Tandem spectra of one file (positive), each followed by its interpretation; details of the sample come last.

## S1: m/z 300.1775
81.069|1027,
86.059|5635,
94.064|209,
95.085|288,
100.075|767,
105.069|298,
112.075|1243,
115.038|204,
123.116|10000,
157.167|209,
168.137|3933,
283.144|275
Ion formula C15H26NO5+; adduct and structure open. RT = 3.4 min.
Peak formulas, by exact mass: 81.069: C6H9+ | 86.059: C4H8NO+ | 100.075: C5H10NO+ | 112.075: C6H10NO+ (C9H16O4 lost) | 123.116: C9H15+ (C6H11NO5 lost) | 168.137: C10H18NO+ (C5H8O4 lost)

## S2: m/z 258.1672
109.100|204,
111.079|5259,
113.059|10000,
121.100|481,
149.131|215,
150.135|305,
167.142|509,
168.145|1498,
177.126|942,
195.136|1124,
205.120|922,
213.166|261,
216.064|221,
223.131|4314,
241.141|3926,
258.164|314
Ion formula C13H24NO4+; adduct and structure open. RT = 3.0 min.
Peak formulas, by exact mass: 111.079: C7H11O+ (C6H13NO3 lost) | 113.059: C6H9O2+ (C7H15NO2 lost) | 121.100: C9H13+ (C4H11NO4 lost) | 167.142: C11H19O+ (C2H5NO3 lost) | 177.126: C12H17O+ (CH7NO3 lost) | 195.136: C12H19O2+ (CH5NO2 lost) | 205.120: C13H17O2+ (2 H2O + NH3 lost) | 223.131: C13H19O3+ (H2O + NH3 lost) | 241.141: C13H21O4+ (NH3 lost)

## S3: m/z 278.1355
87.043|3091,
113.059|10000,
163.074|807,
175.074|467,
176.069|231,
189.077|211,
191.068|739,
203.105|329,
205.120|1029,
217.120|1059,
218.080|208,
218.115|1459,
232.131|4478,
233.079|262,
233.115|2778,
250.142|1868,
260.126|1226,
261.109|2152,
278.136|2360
Ion formula C15H20NO4+; adduct and structure open. RT = 3.1 min.
Peak formulas, by exact mass: 87.043: C4H7O2+ (C11H13NO2 lost) | 113.059: C6H9O2+ (C9H11NO2 lost) | 163.074: C10H11O2+ (C5H9NO2 lost) | 175.074: C11H11O2+ (C4H9NO2 lost) | 191.068: C11H11O3+ (C4H9NO lost) | 205.120: C13H17O2+ (C2H3NO2 lost) | 217.120: C14H17O2+ (CH3NO2 lost) | 218.115: C13H16NO2+ (C2H4O2 lost) | 232.131: C14H18NO2+ (CH2O2 lost) | 233.115: C14H17O3+ (CH3NO lost) | 250.142: C14H20NO3+ (CO lost) | 260.126: C15H18NO3+ (H2O lost) | 261.109: C15H17O4+ (NH3 lost) | 278.136: C15H20NO4+ (precursor)

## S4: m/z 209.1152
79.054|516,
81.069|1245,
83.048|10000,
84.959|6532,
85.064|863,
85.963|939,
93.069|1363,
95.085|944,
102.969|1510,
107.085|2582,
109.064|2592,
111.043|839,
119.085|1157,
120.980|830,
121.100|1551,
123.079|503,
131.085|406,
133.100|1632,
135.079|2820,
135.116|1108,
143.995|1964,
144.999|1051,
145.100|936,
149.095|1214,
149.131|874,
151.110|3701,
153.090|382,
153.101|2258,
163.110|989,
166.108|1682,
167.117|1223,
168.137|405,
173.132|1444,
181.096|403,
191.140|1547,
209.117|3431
Ion formula C12H17O3+; adduct and structure open. RT = 3.1 min.
Peak formulas, by exact mass: 79.054: C6H7+ (C6H10O3 lost) | 81.069: C6H9+ (C6H8O3 lost) | 83.048: C5H7O+ (C7H10O2 lost) | 85.064: C5H9O+ (C7H8O2 lost) | 93.069: C7H9+ (C5H8O3 lost) | 95.085: C7H11+ (C5H6O3 lost) | 107.085: C8H11+ (C4H6O3 lost) | 109.064: C7H9O+ (C5H8O2 lost) | 111.043: C6H7O2+ (C6H10O lost) | 119.085: C9H11+ (C3H6O3 lost) | 121.100: C9H13+ (C3H4O3 lost) | 123.079: C8H11O+ (C4H6O2 lost) | 131.085: C10H11+ (C2H6O3 lost) | 133.100: C10H13+ (C2H4O3 lost) | 135.079: C9H11O+ (C3H6O2 lost) | 135.116: C10H15+ (C2H2O3 lost) | 145.100: C11H13+ (CH2O2 + H2O lost) | 149.095: C10H13O+ (C2H4O2 lost) | 151.110: C10H15O+ (C2H2O2 lost) | 163.110: C11H15O+ (CH2O2 lost) | 209.117: C12H17O3+ (precursor)

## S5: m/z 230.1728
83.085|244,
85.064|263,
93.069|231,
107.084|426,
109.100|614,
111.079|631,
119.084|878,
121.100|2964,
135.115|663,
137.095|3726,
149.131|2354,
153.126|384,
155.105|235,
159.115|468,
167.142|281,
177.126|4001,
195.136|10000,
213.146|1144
Likely formula C12H20O3 ([M+NH4]+, ion C12H24NO3+). Class: Lactones. RT = 3.1 min.
Peak formulas, by exact mass: 107.084: C8H11+ (C4H13NO3 lost) | 109.100: C8H13+ (C4H11NO3 lost) | 111.079: C7H11O+ (C5H13NO2 lost) | 119.084: C9H11+ (C3H13NO3 lost) | 121.100: C9H13+ (C3H11NO3 lost) | 135.115: C10H15+ (C2H9NO3 lost) | 137.095: C9H13O+ (C3H11NO2 lost) | 149.131: C11H17+ (CH7NO3 lost) | 159.115: C12H15+ (H9NO3 lost) | 177.126: C12H17O+ (2 H2O + NH3 lost) | 195.136: C12H19O2+ (H2O + NH3 lost) | 213.146: C12H21O3+ (NH3 lost)

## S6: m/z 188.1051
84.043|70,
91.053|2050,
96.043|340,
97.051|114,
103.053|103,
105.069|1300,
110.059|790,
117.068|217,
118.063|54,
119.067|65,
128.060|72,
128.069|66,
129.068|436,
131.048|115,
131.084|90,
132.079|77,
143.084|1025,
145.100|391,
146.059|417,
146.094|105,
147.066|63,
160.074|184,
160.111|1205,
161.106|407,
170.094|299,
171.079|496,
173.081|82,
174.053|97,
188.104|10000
Ion formula C12H14NO+; adduct and structure open. RT = 3.0 min.
Peak formulas, by exact mass: 91.053: C7H7+ (C5H7NO lost) | 96.043: C5H6NO+ (C7H8 lost) | 103.053: C8H7+ (C4H7NO lost) | 105.069: C8H9+ (C4H5NO lost) | 110.059: C6H8NO+ (C6H6 lost) | 117.068: C9H9+ (C3H5NO lost) | 129.068: C10H9+ (C2H5NO lost) | 131.048: C9H7O+ (C3H7N lost) | 131.084: C10H11+ (C2H3NO lost) | 143.084: C11H11+ (CH3NO lost) | 145.100: C11H13+ (HNCO lost) | 146.059: C9H8NO+ (C3H6 lost) | 146.094: C10H12N+ (C2H2O lost) | 160.074: C10H10NO+ (C2H4 lost) | 160.111: C11H14N+ (CO lost) | 170.094: C12H12N+ (H2O lost) | 171.079: C12H11O+ (NH3 lost) | 188.104: C12H14NO+ (precursor)

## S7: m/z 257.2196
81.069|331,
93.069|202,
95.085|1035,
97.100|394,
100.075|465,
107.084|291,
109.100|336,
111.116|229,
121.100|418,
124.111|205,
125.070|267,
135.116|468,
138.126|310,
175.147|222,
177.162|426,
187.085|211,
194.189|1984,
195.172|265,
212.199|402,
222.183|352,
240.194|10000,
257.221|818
Likely formula C14H28N2O2 ([M+H]+, ion C14H29N2O2+). RT = 3.3 min.
Structure candidates, most likely first: 0.44 tetradecanediamide, NC(=O)CCCCCCCCCCCCC(N)=O as [M+H]+ | 0.07 13-cyanotridecanoic acid, N#CCCCCCCCCCCCCC(=O)O as [M+NH4]+ | 0.49 other
Peak formulas, by exact mass: 95.085: C7H11+ (C7H18N2O2 lost) | 100.075: C5H10NO+ (C9H19NO lost) | 121.100: C9H13+ (C5H16N2O2 lost) | 135.116: C10H15+ (C4H14N2O2 lost) | 177.162: C13H21+ (CH8N2O2 lost) | 194.189: C13H24N+ (CH5NO2 lost) | 212.199: C13H26NO+ (CH3NO lost) | 240.194: C14H26NO2+ (NH3 lost) | 257.221: C14H29N2O2+ (precursor)

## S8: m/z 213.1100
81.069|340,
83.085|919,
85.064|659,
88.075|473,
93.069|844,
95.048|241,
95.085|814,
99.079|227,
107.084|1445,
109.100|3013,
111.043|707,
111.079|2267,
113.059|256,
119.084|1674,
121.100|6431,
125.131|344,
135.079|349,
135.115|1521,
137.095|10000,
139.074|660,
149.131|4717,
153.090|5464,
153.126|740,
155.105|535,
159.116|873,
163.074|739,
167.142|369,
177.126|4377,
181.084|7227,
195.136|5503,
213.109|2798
Ion formula C11H17O4+; adduct and structure open. RT = 3.1 min.
Peak formulas, by exact mass: 83.085: C6H11+ (C5H6O4 lost) | 85.064: C5H9O+ (C6H8O3 lost) | 93.069: C7H9+ (C4H8O4 lost) | 95.085: C7H11+ (C4H6O4 lost) | 107.084: C8H11+ (C3H6O4 lost) | 109.100: C8H13+ (C3H4O4 lost) | 111.043: C6H7O2+ (C5H10O2 lost) | 111.079: C7H11O+ (C4H6O3 lost) | 119.084: C9H11+ (C2H6O4 lost) | 121.100: C9H13+ (C2H4O4 lost) | 135.115: C10H15+ (CH2O4 lost) | 137.095: C9H13O+ (C2H4O3 lost) | 139.074: C8H11O2+ (C3H6O2 lost) | 153.090: C9H13O2+ (C2H4O2 lost) | 155.105: C9H15O2+ (C2H2O2 lost) | 163.074: C10H11O2+ (CH6O2 lost) | 181.084: C10H13O3+ (CH4O lost) | 213.109: C11H17O4+ (precursor)

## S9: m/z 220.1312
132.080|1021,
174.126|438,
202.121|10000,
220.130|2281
Likely formula C13H17NO2 ([M+H]+, ion C13H18NO2+). RT = 3.0 min.
Structure candidates for C13H17NO2 [M+H]+, most likely first: 0.14 N-[4-(2-methylpropyl)phenyl]-2-oxopropanamide, CC(=O)C(=O)Nc1ccc(CC(C)C)cc1 | 0.86 other
Peak formulas, by exact mass: 132.080: C9H10N+ (C4H8O2 lost) | 174.126: C12H16N+ (CH2O2 lost) | 202.121: C13H16NO+ (H2O lost) | 220.130: C13H18NO2+ (precursor)

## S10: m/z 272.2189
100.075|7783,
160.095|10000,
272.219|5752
Likely formula C15H29NO3 ([M+H]+, ion C15H30NO3+). RT = 3.3 min.
Peak formulas, by exact mass: 100.075: C5H10NO+ (C10H20O2 lost) | 160.095: C7H14NO3+ (C8H16 lost) | 272.219: C15H30NO3+ (precursor)

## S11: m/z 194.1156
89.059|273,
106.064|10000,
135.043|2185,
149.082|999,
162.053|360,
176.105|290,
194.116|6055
Likely formula C11H15NO2 ([M+H]+, ion C11H16NO2+). RT = 3.0 min.
Structure candidates for C11H15NO2 [M+H]+, most likely first: 0.12 ethyl 3-(4-aminophenyl)propanoate, CCOC(=O)CCc1ccc(N)cc1 | 0.88 other
Peak formulas, by exact mass: 106.064: C7H8N+ (C4H8O2 lost) | 135.043: C8H7O2+ (C3H9N lost) | 194.116: C11H16NO2+ (precursor)

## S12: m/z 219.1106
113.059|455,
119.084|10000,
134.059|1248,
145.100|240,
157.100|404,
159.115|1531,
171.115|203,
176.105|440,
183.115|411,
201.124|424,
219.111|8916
Likely formula C12H14N2O2 ([M+H]+, ion C12H15N2O2+). RT = 3.0 min.
Structure candidates, most likely first: 0.36 Primidone, CCC1(c2ccccc2)C(O)=NCN=C1O as [M+H]+ | 0.03 Hexobarbital, CN1C(=O)NC(=O)C(C)(C2=CCCCC2)C1=O as [M+H-H2O]+ | 0.61 other
Peak formulas, by exact mass: 113.059: C6H9O2+ (C6H6N2 lost) | 119.084: C9H11+ (C3H4N2O2 lost) | 134.059: C8H8NO+ (C4H7NO lost) | 176.105: C11H14NO+ (HNCO lost) | 219.111: C12H15N2O2+ (precursor)

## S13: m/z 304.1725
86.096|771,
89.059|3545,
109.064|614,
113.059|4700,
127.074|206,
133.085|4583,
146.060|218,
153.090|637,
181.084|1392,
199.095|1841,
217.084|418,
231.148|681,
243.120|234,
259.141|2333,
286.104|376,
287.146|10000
Ion formula C14H26NO6+; adduct and structure open. RT = 3.2 min.
Peak formulas, by exact mass: 89.059: C4H9O2+ | 109.064: C7H9O+ (C7H17NO5 lost) | 113.059: C6H9O2+ (C8H17NO4 lost) | 133.085: C6H13O3+ (C8H13NO3 lost) | 153.090: C9H13O2+ (C5H13NO4 lost) | 199.095: C10H15O4+ (C4H11NO2 lost) | 287.146: C14H23O6+ (NH3 lost)

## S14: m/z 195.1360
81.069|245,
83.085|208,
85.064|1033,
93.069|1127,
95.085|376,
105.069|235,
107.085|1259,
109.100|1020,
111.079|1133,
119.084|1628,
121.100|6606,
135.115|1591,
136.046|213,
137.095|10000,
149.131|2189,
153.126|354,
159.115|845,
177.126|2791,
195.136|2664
Ion formula C12H19O2+; adduct and structure open. RT = 3.1 min.
Peak formulas, by exact mass: 85.064: C5H9O+ (C7H10O lost) | 93.069: C7H9+ (C5H10O2 lost) | 107.085: C8H11+ (C4H8O2 lost) | 109.100: C8H13+ (C4H6O2 lost) | 111.079: C7H11O+ (C5H8O lost) | 119.084: C9H11+ (C3H8O2 lost) | 121.100: C9H13+ (C3H6O2 lost) | 135.115: C10H15+ (C2H4O2 lost) | 137.095: C9H13O+ (C3H6O lost) | 149.131: C11H17+ (CH2O2 lost) | 159.115: C12H15+ (2 H2O lost) | 177.126: C12H17O+ (H2O lost) | 195.136: C12H19O2+ (precursor)

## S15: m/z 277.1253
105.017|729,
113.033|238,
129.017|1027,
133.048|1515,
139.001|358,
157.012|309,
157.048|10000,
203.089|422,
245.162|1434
[M+H]+ of C12H20O7: Triethyl citrate, CCOC(=O)CC(O)(CC(=O)OCC)C(=O)OCC. RT = 3.2 min.
Structure candidates for C12H20O7 [M+H]+, most likely first: 0.92 Triethyl citrate, CCOC(=O)CC(O)(CC(=O)OCC)C(=O)OCC | 0.08 other
Peak formulas, by exact mass: 105.017: C3H5O4+ (C9H16O3 lost) | 129.017: C5H5O4+ (C7H16O3 lost) | 133.048: C5H9O4+ (C7H12O3 lost) | 157.048: C7H9O4+ (C5H12O3 lost) | 203.089: C9H15O5+ (C3H6O2 lost)

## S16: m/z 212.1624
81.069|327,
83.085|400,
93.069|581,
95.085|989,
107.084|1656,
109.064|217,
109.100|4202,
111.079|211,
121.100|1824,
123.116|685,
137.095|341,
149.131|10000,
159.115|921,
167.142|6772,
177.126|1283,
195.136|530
Ion formula C12H22NO2+; adduct and structure open. RT = 3.0 min.
Peak formulas, by exact mass: 83.085: C6H11+ (C6H11NO2 lost) | 93.069: C7H9+ (C5H13NO2 lost) | 95.085: C7H11+ (C5H11NO2 lost) | 107.084: C8H11+ (C4H11NO2 lost) | 109.100: C8H13+ (C4H9NO2 lost) | 121.100: C9H13+ (C3H9NO2 lost) | 123.116: C9H15+ (C3H7NO2 lost) | 149.131: C11H17+ (CH5NO2 lost) | 159.115: C12H15+ (2 H2O + NH3 lost) | 167.142: C11H19O+ (CH3NO lost) | 177.126: C12H17O+ (H2O + NH3 lost) | 195.136: C12H19O2+ (NH3 lost)

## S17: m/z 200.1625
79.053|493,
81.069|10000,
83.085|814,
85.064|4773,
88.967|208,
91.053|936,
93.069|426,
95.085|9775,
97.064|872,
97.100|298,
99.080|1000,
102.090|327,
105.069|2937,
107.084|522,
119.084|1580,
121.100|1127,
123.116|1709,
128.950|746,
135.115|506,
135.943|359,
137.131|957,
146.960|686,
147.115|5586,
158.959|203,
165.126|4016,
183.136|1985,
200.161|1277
Ion formula C11H22NO2+; adduct and structure open. RT = 3.0 min.
Peak formulas, by exact mass: 79.053: C6H7+ (C5H15NO2 lost) | 81.069: C6H9+ (C5H13NO2 lost) | 83.085: C6H11+ (C5H11NO2 lost) | 85.064: C5H9O+ (C6H13NO lost) | 91.053: C7H7+ (C4H15NO2 lost) | 93.069: C7H9+ (C4H13NO2 lost) | 95.085: C7H11+ (C4H11NO2 lost) | 97.064: C6H9O+ (C5H13NO lost) | 99.080: C6H11O+ (C5H11NO lost) | 105.069: C8H9+ (C3H13NO2 lost) | 107.084: C8H11+ (C3H11NO2 lost) | 119.084: C9H11+ (C2H11NO2 lost) | 121.100: C9H13+ (C2H9NO2 lost) | 123.116: C9H15+ (C2H7NO2 lost) | 135.115: C10H15+ (CH7NO2 lost) | 137.131: C10H17+ (CH5NO2 lost) | 147.115: C11H15+ (2 H2O + NH3 lost) | 165.126: C11H17O+ (H2O + NH3 lost) | 183.136: C11H19O2+ (NH3 lost) | 200.161: C11H22NO2+ (precursor)

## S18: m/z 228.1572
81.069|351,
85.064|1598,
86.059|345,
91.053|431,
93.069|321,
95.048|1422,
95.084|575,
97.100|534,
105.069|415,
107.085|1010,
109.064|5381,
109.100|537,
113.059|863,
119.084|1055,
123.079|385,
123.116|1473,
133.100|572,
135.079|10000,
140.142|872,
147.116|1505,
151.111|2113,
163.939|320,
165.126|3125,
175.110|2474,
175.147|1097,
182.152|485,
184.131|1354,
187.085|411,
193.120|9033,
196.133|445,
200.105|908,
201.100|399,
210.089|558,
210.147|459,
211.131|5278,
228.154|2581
Likely formula C12H18O3 ([M+NH4]+, ion C12H22NO3+). RT = 3.0 min.
Peak formulas, by exact mass: 85.064: C5H9O+ (C7H13NO2 lost) | 91.053: C7H7+ (C5H15NO3 lost) | 95.048: C6H7O+ (C6H15NO2 lost) | 95.084: C7H11+ (C5H11NO3 lost) | 97.100: C7H13+ (C5H9NO3 lost) | 105.069: C8H9+ (C4H13NO3 lost) | 107.085: C8H11+ (C4H11NO3 lost) | 109.064: C7H9O+ (C5H13NO2 lost) | 109.100: C8H13+ (C4H9NO3 lost) | 113.059: C6H9O2+ (C6H13NO lost) | 119.084: C9H11+ (C3H11NO3 lost) | 123.116: C9H15+ (C3H7NO3 lost) | 133.100: C10H13+ (C2H9NO3 lost) | 135.079: C9H11O+ (C3H11NO2 lost) | 147.116: C11H15+ (CH7NO3 lost) | 151.111: C10H15O+ (C2H7NO2 lost) | 165.126: C11H17O+ (CH5NO2 lost) | 175.110: C12H15O+ (2 H2O + NH3 lost) | 182.152: C11H20NO+ (CH2O2 lost) | 184.131: C10H18NO2+ (C2H4O lost) | 193.120: C12H17O2+ (H2O + NH3 lost) | 210.147: C12H20NO2+ (H2O lost) | 211.131: C12H19O3+ (NH3 lost)

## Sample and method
Source: Homo sapiens
Acquired on: Q Exactive
Run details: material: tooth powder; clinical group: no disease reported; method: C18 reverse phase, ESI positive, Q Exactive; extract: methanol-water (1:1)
Dataset: phase2 1000 teeth
Tags: Teeth, Stains
